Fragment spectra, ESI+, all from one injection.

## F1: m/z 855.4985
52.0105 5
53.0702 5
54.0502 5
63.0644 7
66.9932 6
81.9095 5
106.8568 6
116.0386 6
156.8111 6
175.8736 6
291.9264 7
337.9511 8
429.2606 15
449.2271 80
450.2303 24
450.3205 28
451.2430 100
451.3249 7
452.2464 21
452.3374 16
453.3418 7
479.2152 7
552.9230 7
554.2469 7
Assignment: No confident match or formula. Elutes at 4.1 min.

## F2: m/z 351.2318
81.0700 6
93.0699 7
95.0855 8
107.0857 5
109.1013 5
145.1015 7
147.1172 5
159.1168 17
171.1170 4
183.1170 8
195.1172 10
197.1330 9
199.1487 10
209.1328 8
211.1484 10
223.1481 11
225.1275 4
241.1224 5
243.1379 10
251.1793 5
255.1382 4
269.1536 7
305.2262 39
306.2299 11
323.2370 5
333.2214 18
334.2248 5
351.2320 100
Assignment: The ion is C24H31O2+. Class: Steroids and steroid derivatives. Possibly formed in the source. Estimated probability 1.00. Elutes at 3.9 min.
Annotated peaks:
m/z 81.0700 C6H9+
m/z 93.0699 C7H9+
m/z 95.0855 C7H11+
m/z 107.0857 C8H11+
m/z 109.1013 C8H13+
m/z 145.1015 C11H13+
m/z 147.1172 C11H15+
m/z 159.1168 C12H15+
m/z 171.1170 C13H15+
m/z 183.1170 C14H15+
m/z 195.1172 C15H15+
m/z 197.1330 C15H17+
m/z 199.1487 C15H19+
m/z 209.1328 C16H17+
m/z 211.1484 C16H19+
m/z 223.1481 C17H19+
m/z 225.1275 C16H17O+
m/z 241.1224 C16H17O2+
m/z 243.1379 C16H19O2+
m/z 251.1793 C19H23+
m/z 255.1382 C17H19O2+ (loss of C7H12)
m/z 269.1536 C18H21O2+ (loss of C6H10)
m/z 305.2262 C23H29+ (loss of CH2O2)
m/z 323.2370 C23H31O+ (loss of CO)
m/z 333.2214 C24H29O+ (loss of H2O)
m/z 351.2320 precursor

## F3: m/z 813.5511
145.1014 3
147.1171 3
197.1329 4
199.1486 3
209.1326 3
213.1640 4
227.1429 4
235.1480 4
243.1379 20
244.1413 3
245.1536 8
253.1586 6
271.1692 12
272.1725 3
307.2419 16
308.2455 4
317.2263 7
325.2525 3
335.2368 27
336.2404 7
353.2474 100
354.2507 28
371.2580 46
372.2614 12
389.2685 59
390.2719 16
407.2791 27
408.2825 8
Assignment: The ion is C48H77O10+. Class: Steroids and steroid derivatives. Estimated probability 1.00. Elutes at 4.0 min.
Annotated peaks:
m/z 213.1640 C16H21+
m/z 235.1480 C18H19+
m/z 243.1379 C16H19O2+
m/z 245.1536 C16H21O2+
m/z 253.1586 C18H21O+
m/z 271.1692 C18H23O2+
m/z 307.2419 C23H31+
m/z 317.2263 C24H29+
m/z 335.2368 C24H31O+
m/z 353.2474 C24H33O2+
m/z 371.2580 C24H35O3+
m/z 389.2685 C24H37O4+
m/z 407.2791 C24H39O5+

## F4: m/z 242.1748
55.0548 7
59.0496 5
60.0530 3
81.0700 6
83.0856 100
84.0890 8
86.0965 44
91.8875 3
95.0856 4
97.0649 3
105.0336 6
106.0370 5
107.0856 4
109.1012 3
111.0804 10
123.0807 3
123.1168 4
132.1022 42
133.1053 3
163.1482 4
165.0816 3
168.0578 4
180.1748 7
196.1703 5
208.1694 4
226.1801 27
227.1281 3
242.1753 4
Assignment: Ion C13H24NO3+, likely [M+H]+ of C13H23NO3; structure open. Class: Carboxylic acids and derivatives. Estimated probability 0.92. Elutes at 3.9 min.
Chance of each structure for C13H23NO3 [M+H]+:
2-(cyclohexanecarbonylamino)-4-methylpentanoic acid, CC(C)CC(NC(=O)C1CCCCC1)C(=O)O, p=46%
2-(cyclohexanecarbonylamino)-3-methylpentanoic acid, CCC(C)C(NC(=O)C1CCCCC1)C(=O)O, p=4%
something else, p=50%
Annotated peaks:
m/z 55.0548 C4H7+
m/z 59.0496 C3H7O+
m/z 81.0700 C6H9+
m/z 83.0856 C6H11+
m/z 86.0965 C5H12N+
m/z 95.0856 C7H11+
m/z 105.0336 C7H5O+
m/z 107.0856 C8H11+
m/z 111.0804 C7H11O+
m/z 132.1022 C6H14NO2+
m/z 180.1748 C12H22N+ (loss of CH2O3)
m/z 196.1703 C12H22NO+ (loss of CH2O2)
m/z 242.1753 precursor

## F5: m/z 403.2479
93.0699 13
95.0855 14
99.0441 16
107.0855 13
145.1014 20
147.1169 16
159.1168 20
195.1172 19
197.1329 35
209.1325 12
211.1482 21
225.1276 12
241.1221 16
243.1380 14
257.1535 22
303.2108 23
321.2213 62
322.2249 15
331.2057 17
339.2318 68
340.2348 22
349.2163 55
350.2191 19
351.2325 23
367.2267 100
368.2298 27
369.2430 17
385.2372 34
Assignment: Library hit: Dehydrocholic acid; C24H34O5; [M+H]+; C1(=O)CCC2(C)C(C1)CC(=O)C1C2CC(=O)C2(C)C(C(C)CCC(=O)O)CCC12. (Lipids and lipid-like molecules > Steroids and steroid derivatives). Elutes at 4.0 min.
Annotated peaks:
m/z 93.0699 C7H9+
m/z 95.0855 C7H11+
m/z 99.0441 C5H7O2+
m/z 107.0855 C8H11+
m/z 145.1014 C11H13+
m/z 147.1169 C11H15+
m/z 159.1168 C12H15+
m/z 195.1172 C15H15+
m/z 197.1329 C15H17+
m/z 209.1325 C16H17+
m/z 211.1482 C16H19+
m/z 225.1276 C16H17O+
m/z 241.1221 C16H17O2+
m/z 243.1380 C16H19O2+
m/z 257.1535 C17H21O2+
m/z 303.2108 C23H27+
m/z 321.2213 C23H29O+ (loss of CH6O4)
m/z 331.2057 C24H27O+ (loss of H8O4)
m/z 339.2318 C23H31O2+ (loss of CH2O2 + H2O)
m/z 349.2163 C24H29O2+ (loss of 3 H2O)
m/z 367.2267 C24H31O3+ (loss of 2 H2O)
m/z 385.2372 C24H33O4+ (loss of H2O)

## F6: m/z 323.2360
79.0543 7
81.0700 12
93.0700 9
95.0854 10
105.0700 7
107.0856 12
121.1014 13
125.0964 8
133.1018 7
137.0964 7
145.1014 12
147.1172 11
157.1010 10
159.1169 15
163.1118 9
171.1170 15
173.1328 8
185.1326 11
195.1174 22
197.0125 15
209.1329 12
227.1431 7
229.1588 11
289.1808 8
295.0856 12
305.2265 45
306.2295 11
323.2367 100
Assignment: The ion is C23H31O+. Possibly formed in the source. Estimated probability 0.91. Elutes at 3.9 min.
Annotated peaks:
m/z 79.0543 C6H7+
m/z 81.0700 C6H9+
m/z 93.0700 C7H9+
m/z 95.0854 C7H11+
m/z 105.0700 C8H9+
m/z 107.0856 C8H11+
m/z 121.1014 C9H13+
m/z 125.0964 C8H13O+
m/z 133.1018 C10H13+
m/z 137.0964 C9H13O+
m/z 145.1014 C11H13+
m/z 147.1172 C11H15+
m/z 157.1010 C12H13+
m/z 159.1169 C12H15+
m/z 163.1118 C11H15O+
m/z 171.1170 C13H15+
m/z 173.1328 C13H17+
m/z 185.1326 C14H17+
m/z 195.1174 C15H15+
m/z 209.1329 C16H17+
m/z 227.1431 C16H19O+ (loss of C7H12)
m/z 229.1588 C16H21O+ (loss of C7H10)
m/z 305.2265 C23H29+ (loss of H2O)
m/z 323.2367 precursor

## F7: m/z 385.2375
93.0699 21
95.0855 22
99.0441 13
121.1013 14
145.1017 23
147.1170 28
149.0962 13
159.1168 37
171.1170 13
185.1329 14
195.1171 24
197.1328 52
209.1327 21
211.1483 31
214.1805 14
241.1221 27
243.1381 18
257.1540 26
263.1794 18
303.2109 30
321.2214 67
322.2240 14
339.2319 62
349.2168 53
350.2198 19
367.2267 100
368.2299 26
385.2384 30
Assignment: The ion is C24H33O4+. Class: Steroids and steroid derivatives. Estimated probability 1.00. Co-elutes with F5, which gives this ion as a fragment: possibly formed in the source. Elutes at 4.0 min.
Annotated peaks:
m/z 93.0699 C7H9+
m/z 95.0855 C7H11+
m/z 99.0441 C5H7O2+
m/z 121.1013 C9H13+
m/z 145.1017 C11H13+
m/z 147.1170 C11H15+
m/z 149.0962 C10H13O+
m/z 159.1168 C12H15+
m/z 171.1170 C13H15+
m/z 185.1329 C14H17+
m/z 195.1171 C15H15+
m/z 197.1328 C15H17+
m/z 209.1327 C16H17+
m/z 211.1483 C16H19+
m/z 241.1221 C16H17O2+
m/z 243.1381 C16H19O2+
m/z 257.1540 C17H21O2+
m/z 263.1794 C20H23+
m/z 303.2109 C23H27+ (loss of CH6O4)
m/z 321.2214 C23H29O+ (loss of CH2O2 + H2O)
m/z 339.2319 C23H31O2+ (loss of CH2O2)
m/z 349.2168 C24H29O2+ (loss of 2 H2O)
m/z 367.2267 C24H31O3+ (loss of H2O)
m/z 385.2384 precursor

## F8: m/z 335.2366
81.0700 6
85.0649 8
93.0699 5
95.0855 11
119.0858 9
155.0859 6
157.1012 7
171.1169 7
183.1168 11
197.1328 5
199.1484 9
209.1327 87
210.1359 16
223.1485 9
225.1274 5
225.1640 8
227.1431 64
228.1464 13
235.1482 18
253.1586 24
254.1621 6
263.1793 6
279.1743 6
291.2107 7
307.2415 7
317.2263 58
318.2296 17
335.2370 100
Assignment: Ion formula probably C24H31O+. Possibly formed in the source. Estimated probability 0.85. Co-elutes with F3, which gives this ion as a fragment: possibly formed in the source. Elutes at 4.0 min.
Annotated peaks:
m/z 81.0700 C6H9+
m/z 85.0649 C5H9O+
m/z 93.0699 C7H9+
m/z 95.0855 C7H11+
m/z 119.0858 C9H11+
m/z 155.0859 C12H11+
m/z 157.1012 C12H13+
m/z 171.1169 C13H15+
m/z 183.1168 C14H15+
m/z 197.1328 C15H17+
m/z 199.1484 C15H19+
m/z 209.1327 C16H17+
m/z 223.1485 C17H19+
m/z 225.1274 C16H17O+
m/z 225.1640 C17H21+
m/z 227.1431 C16H19O+
m/z 235.1482 C18H19+
m/z 253.1586 C18H21O+ (loss of C6H10)
m/z 263.1793 C20H23+ (loss of C4H8O)
m/z 279.1743 C20H23O+ (loss of C4H8)
m/z 291.2107 C22H27+ (loss of C2H4O)
m/z 307.2415 C23H31+ (loss of CO)
m/z 317.2263 C24H29+ (loss of H2O)
m/z 335.2370 precursor

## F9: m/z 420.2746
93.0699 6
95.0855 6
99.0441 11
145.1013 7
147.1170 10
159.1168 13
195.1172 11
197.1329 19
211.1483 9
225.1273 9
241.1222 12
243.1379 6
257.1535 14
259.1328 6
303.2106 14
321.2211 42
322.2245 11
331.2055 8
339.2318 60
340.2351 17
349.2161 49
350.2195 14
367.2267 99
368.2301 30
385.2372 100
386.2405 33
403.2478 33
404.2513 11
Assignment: [M+NH4]+ of C24H34O5. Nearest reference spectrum Dehydrocholic acid, CC(CCC(=O)O)C1CCC2C3C(=O)CC4CC(=O)CCC4(C)C3CC(=O)C12C; the fit is partial, so an isomer is as likely. (Steroids and steroid derivatives). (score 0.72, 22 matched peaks). Elutes at 4.0 min.
Annotated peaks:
m/z 93.0699 C7H9+
m/z 95.0855 C7H11+
m/z 145.1013 C11H13+
m/z 147.1170 C11H15+
m/z 159.1168 C12H15+
m/z 195.1172 C15H15+
m/z 197.1329 C15H17+
m/z 211.1483 C16H19+
m/z 321.2211 C23H29O+ (loss of CH9NO4)
m/z 339.2318 C23H31O2+ (loss of CH7NO3)
m/z 349.2161 C24H29O2+ (loss of H9NO3)
m/z 367.2267 C24H31O3+ (loss of 2 H2O + NH3)
m/z 385.2372 C24H33O4+ (loss of H2O + NH3)
m/z 403.2478 C24H35O5+ (loss of NH3)

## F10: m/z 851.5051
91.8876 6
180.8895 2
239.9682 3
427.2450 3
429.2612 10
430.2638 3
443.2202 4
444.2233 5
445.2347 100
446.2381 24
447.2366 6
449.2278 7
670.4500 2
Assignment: No annotation. Elutes at 4.1 min.

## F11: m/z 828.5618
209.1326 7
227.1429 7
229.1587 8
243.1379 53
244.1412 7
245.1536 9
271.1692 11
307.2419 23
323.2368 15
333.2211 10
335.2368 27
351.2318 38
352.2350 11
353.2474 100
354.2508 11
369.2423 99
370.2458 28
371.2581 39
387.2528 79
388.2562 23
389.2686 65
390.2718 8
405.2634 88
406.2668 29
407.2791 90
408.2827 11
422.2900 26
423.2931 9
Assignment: Unassigned. Elutes at 4.1 min.

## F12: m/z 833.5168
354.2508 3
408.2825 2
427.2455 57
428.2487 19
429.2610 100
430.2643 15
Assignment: Not annotated. Elutes at 4.1 min.

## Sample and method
Organism or sample type: Homo sapiens
MS platform: Q Exactive
Material: stool
Clinical group: schizophrenia
Method: positive mode, Q Exactive
Title: Schizophrenia and aging study
MassIVE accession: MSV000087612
